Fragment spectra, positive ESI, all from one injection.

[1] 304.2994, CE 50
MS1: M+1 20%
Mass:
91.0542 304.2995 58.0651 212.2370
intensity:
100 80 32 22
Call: Composition C21H38N+; not identified further. Class: Benzene and substituted derivatives. Observed at 326 s.
Fragment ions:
- 58.0651 C3H8N+
- 91.0542 C7H7+
- 212.2370 C14H30N+ (loss of C7H8)
- 304.2995 precursor

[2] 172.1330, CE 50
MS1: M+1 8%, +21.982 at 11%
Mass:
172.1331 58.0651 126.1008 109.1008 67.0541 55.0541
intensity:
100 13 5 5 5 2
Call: Composition C9H18NO2+; not identified further. Observed at 328 s.
Fragment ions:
- 55.0541 C4H7+
- 58.0651 C3H8N+
- 67.0541 C5H7+
- 109.1008 C8H13+ (loss of CH5NO2)
- 172.1331 precursor

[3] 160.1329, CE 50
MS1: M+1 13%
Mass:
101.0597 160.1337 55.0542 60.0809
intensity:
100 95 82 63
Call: Composition C8H18NO2+; not identified further. Observed at 325 s.
Fragment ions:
- 55.0542 C4H7+
- 60.0809 C3H10N+
- 101.0597 C5H9O2+ (loss of C3H9N)
- 160.1337 precursor

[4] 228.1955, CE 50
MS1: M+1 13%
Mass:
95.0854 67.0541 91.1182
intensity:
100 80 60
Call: Composition C13H26NO2+; not identified further. Observed at 326 s.
Fragment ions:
- 67.0541 C5H7+
- 95.0854 C7H11+

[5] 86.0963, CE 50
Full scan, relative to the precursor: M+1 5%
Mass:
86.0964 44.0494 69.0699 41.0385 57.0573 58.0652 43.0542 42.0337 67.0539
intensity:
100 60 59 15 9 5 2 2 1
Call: Composition C5H12N+; not identified further. Possibly formed in the source. Observed at 325 s.
Fragment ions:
- 41.0385 C3H5+ (loss of C2H7N)
- 44.0494 C2H6N+ (loss of C3H6)
- 58.0652 C3H8N+ (loss of C2H4)
- 69.0699 C5H9+ (loss of NH3)
- 86.0964 precursor

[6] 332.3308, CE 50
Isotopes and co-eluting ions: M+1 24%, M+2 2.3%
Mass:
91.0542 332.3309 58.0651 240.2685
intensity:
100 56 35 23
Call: [M]+ of C23H42N: Benzyl-dimethyl-tetradecylammonium, CCCCCCCCCCCCCC[N+](C)(C)Cc1ccccc1, or an isomer much like it. Observed at 330 s.
Ranked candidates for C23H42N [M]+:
- 0.97 Benzyl-dimethyl-tetradecylammonium, CCCCCCCCCCCCCC[N+](C)(C)Cc1ccccc1
- 0.03 not listed
Fragment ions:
- 58.0651 C3H8N+
- 91.0542 C7H7+
- 240.2685 C16H34N+ (loss of C7H8)
- 332.3309 precursor

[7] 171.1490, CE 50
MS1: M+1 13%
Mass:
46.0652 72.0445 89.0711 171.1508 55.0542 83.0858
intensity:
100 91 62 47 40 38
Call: [M+H]+ of C9H18N2O: 3-Cyclohexyl-1,1-dimethylurea, CN(C)C(=O)NC1CCCCC1. Observed at 329 s.
Ranked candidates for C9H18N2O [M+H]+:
- 0.92 3-Cyclohexyl-1,1-dimethylurea, CN(C)C(=O)NC1CCCCC1
- 0.08 not listed
Fragment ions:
- 46.0652 C2H8N+
- 55.0542 C4H7+
- 72.0445 C3H6NO+ (loss of C6H13N)
- 83.0858 C6H11+ (loss of C3H8N2O)
- 89.0711 C3H9N2O+ (loss of C6H10)
- 171.1508 precursor

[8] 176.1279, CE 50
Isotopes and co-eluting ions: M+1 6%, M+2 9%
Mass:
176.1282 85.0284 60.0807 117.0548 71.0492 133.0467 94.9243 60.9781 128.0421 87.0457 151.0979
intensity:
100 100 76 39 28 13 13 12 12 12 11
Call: Composition C8H18NO3+; not identified further. Observed at 328 s.
Ranked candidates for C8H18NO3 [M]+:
- 0.11 (3-carboxy-2-methoxypropyl)-trimethylazanium, COC(CC(=O)O)C[N+](C)(C)C
- 0.04 [(2R)-2-hydroxy-4-methoxy-4-oxobutyl]-trimethylazanium, COC(=O)CC(O)C[N+](C)(C)C
- 0.85 not listed
Fragment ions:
- 60.0807 C3H10N+
- 71.0492 C4H7O+
- 85.0284 C4H5O2+ (loss of C4H13NO)
- 117.0548 C5H9O3+ (loss of C3H9N)
- 176.1282 precursor

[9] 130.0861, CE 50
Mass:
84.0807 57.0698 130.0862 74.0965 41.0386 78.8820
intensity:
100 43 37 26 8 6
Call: C6H12NO2+; most likely C6H11NO2 as [M+H]+. No structure assigned. Observed at 326 s.
Ranked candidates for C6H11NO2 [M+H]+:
- 0.21 Pipecolic acid, O=C(O)C1CCCCN1
- 0.03 2-imino-4-methylpentanoic acid, CC(C)CC(=N)C(=O)O
- 0.76 not listed
Fragment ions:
- 41.0386 C3H5+ (loss of C3H7NO2)
- 57.0698 C4H9+ (loss of C2H3NO2)
- 74.0965 C4H12N+ (loss of C2O2)
- 84.0807 C5H10N+ (loss of CH2O2)
- 130.0862 precursor

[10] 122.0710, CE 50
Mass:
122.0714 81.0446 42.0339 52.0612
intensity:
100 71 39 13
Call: Composition C6H8N3+; not identified further. Observed at 328 s.
Fragment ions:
- 42.0339 C2H4N+ (loss of C4H4N2)
- 81.0446 C4H5N2+ (loss of C2H3N)
- 122.0714 precursor

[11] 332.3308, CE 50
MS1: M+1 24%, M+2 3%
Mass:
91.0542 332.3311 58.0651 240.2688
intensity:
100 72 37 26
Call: [M]+ of C23H42N: Benzyl-dimethyl-tetradecylammonium, CCCCCCCCCCCCCC[N+](C)(C)Cc1ccccc1, or an isomer much like it. Class: Benzene and substituted derivatives. Observed at 326 s.
Ranked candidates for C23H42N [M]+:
- 0.97 Benzyl-dimethyl-tetradecylammonium, CCCCCCCCCCCCCC[N+](C)(C)Cc1ccccc1
- 0.03 not listed
Fragment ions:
- 58.0651 C3H8N+
- 91.0542 C7H7+
- 240.2688 C16H34N+ (loss of C7H8)
- 332.3311 precursor

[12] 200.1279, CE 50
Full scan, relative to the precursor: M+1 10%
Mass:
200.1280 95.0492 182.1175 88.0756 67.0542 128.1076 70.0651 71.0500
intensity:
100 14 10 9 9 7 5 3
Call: C10H18NO3+; most likely C10H17NO3 as [M+H]+. No structure assigned. Observed at 326 s.
Ranked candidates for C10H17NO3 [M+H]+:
- 0.22 2-(3-hydroxypyrrolidin-1-yl)cyclopentane-1-carboxylic acid, O=C(O)C1CCCC1N1CCC(O)C1
- 0.07 2-morpholin-4-ylcyclopentane-1-carboxylic acid, O=C(O)C1CCCC1N1CCOCC1
- 0.71 not listed
Fragment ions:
- 67.0542 C5H7+
- 70.0651 C4H8N+
- 71.0500 C4H7O+
- 88.0756 C4H10NO+
- 95.0492 C6H7O+
- 128.1076 C7H14NO+ (loss of C3H4O2)
- 182.1175 C10H16NO2+ (loss of H2O)
- 200.1280 precursor

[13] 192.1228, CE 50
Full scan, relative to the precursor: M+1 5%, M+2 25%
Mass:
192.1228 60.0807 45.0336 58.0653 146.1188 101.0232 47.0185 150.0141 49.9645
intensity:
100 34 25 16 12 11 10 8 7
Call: Composition C8H18NO4+; not identified further. Observed at 328 s.
Fragment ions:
- 45.0336 C2H5O+
- 58.0653 C3H8N+
- 60.0807 C3H10N+
- 101.0232 C4H5O3+ (loss of C4H13NO)
- 192.1228 precursor

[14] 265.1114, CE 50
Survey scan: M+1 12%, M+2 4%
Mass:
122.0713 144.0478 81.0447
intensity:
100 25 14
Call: Composition C12H17N4OS+; not identified further. Observed at 327 s.
Fragment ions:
- 81.0447 C4H5N2+
- 122.0713 C6H8N3+
- 144.0478 C6H10NOS+

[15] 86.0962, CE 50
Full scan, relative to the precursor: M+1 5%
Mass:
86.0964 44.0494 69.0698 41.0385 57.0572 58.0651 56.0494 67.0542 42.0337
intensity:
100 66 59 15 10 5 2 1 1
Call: Composition C5H12N+; not identified further. Possibly formed in the source. Observed at 330 s.
Fragment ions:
- 41.0385 C3H5+ (loss of C2H7N)
- 44.0494 C2H6N+ (loss of C3H6)
- 58.0651 C3H8N+ (loss of C2H4)
- 69.0698 C5H9+ (loss of NH3)
- 86.0964 precursor

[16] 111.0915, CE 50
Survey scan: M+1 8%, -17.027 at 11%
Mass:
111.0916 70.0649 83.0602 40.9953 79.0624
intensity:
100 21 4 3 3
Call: Composition C6H11N2+; not identified further. Observed at 326 s.
Fragment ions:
- 70.0649 C4H8N+ (loss of C2H3N)
- 83.0602 C4H7N2+ (loss of C2H4)
- 111.0916 precursor

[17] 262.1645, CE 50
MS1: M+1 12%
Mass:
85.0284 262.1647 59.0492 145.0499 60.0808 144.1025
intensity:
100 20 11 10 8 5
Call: Lipid: CAR 5:0;O (C12H23NO5, [M+H]+). Observed at 327 s.
Fragment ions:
- 59.0492 C3H7O+
- 60.0808 C3H10N+
- 85.0284 C4H5O2+
- 144.1025 C7H14NO2+
- 145.0499 C6H9O4+
- 262.1647 precursor

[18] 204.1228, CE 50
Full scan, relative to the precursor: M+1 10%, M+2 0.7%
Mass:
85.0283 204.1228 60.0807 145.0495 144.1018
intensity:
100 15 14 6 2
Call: Composition C9H18NO4+; not identified further. Observed at 329 s.
Fragment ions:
- 60.0807 C3H10N+
- 85.0283 C4H5O2+
- 145.0495 C6H9O4+ (loss of C3H9N)
- 204.1228 precursor

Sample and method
Sample origin: Homo sapiens (uninfected)
Instrument: Thermo Orbitrap Exploris 240
Run details: material: red blood cells; health: uninfected; dose: 41 µM; time: 12 h; chromatography: HILIC; Atlantis Premier BEH Z-HILIC (100 x 2.1mm, 1.7um)
Study: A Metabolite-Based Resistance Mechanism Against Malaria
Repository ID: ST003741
